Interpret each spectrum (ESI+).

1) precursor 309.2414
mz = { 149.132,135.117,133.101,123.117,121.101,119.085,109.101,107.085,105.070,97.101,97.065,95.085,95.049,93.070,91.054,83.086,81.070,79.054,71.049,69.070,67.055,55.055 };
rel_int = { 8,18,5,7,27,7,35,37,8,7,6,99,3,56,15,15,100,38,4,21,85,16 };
annotation = ["C11H17+","C10H15+","C10H13+","C9H15+","C9H13+","C9H11+","C8H13+","C8H11+","C8H9+","C7H13+","C6H9O+","C7H11+","","C7H9+","C7H7+","C6H11+","C6H9+","C6H7+","C4H7O+","C5H9+","C5H7+","C4H7+"]
Assignment: The ion is C19H33O3+. Estimated probability 1.00. It comes off at 6.0 min.
Possible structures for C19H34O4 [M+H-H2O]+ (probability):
  Avocadyne Acetate, C#CCCCCCCCCCCCC(O)CC(O)COC(C)=O, p=11%
  something else, p=89%

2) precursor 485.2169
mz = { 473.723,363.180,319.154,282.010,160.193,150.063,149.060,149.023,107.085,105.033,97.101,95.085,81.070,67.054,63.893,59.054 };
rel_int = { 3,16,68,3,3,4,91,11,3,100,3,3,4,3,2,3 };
annotation = ["","C20H27O6+","C18H23O5+","","","","C9H9O2+","C8H5O3+","","C7H5O+","","","","","",""]
Assignment: C27H33O8+; most likely C27H32O8 as [M+H]+. No structure assigned. Estimated probability 0.90. It comes off at 6.0 min.
Possible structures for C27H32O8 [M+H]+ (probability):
  O=C(CCCCCCCC(=O)OCCOC(=O)c1ccccc1)OCCOC(=O)c1ccccc1 (in silico), p=17%
  bis(2-benzoyloxyethyl) 2-propylhexanedioate, CCCC(CCCC(=O)OCCOC(=O)c1ccccc1)C(=O)OCCOC(=O)c1ccccc1, p=6%
  something else, p=77%

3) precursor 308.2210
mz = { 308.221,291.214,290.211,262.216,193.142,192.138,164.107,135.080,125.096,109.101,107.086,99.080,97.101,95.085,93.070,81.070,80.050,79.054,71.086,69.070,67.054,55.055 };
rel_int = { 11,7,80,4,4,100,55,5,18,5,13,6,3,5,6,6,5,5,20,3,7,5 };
annotation = ["precursor","","C18H28NO2+ loss of H2O","","","C12H18NO+","C10H14NO+","C9H11O+","C8H13O+","C8H13+","C8H11+","C6H11O+","","C7H11+","C7H9+","C6H9+","C5H6N+","C6H7+","C5H11+","","C5H7+","C4H7+"]
Assignment: C18H30NO3+; most likely C18H29NO3 as [M+H]+. No structure assigned. Estimated probability 0.93. It comes off at 6.0 min.

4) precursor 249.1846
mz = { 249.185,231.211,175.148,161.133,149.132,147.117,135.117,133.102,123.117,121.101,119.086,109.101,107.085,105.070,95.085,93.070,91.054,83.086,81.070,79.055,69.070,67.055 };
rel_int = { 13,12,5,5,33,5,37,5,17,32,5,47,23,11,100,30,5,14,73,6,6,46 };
annotation = ["precursor","","C13H19+ loss of C3H6O2","C12H17+ loss of C4H8O2","C11H17+","C11H15+","C10H15+","C10H13+","C9H15+","C9H13+","C9H11+","C8H13+","C8H11+","C8H9+","C7H11+","C7H9+","C7H7+","C6H11+","C6H9+","C6H7+","C5H9+","C5H7+"]
Assignment: The ion is C16H25O2+. May be an in-source fragment. Estimated probability 0.97. It comes off at 6.1 min.

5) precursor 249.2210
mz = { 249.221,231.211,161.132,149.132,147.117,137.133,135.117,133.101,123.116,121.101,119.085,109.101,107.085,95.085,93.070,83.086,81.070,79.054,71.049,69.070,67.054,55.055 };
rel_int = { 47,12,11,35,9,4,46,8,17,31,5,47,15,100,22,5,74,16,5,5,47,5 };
annotation = ["precursor","C17H27+ loss of H2O","C12H17+ loss of C5H12O","C11H17+","C11H15+","","C10H15+","C10H13+","C9H15+","C9H13+","C9H11+","C8H13+","C8H11+","C7H11+","C7H9+","C6H11+","C6H9+","C6H7+","C4H7O+","C5H9+","C5H7+","C4H7+"]
Assignment: The ion is C17H29O+. Estimated probability 1.00. It comes off at 6.1 min.

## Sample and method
Species: Homo sapiens
Mass spectrometer: Q Exactive
Preparation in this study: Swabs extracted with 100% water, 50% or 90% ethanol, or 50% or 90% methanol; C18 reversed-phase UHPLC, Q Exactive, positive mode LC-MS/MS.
Material: feces
Dose: 1 mg feces
Method: C18 RP-UHPLC Q Exactive positive
Dilution factor: DF10
Title: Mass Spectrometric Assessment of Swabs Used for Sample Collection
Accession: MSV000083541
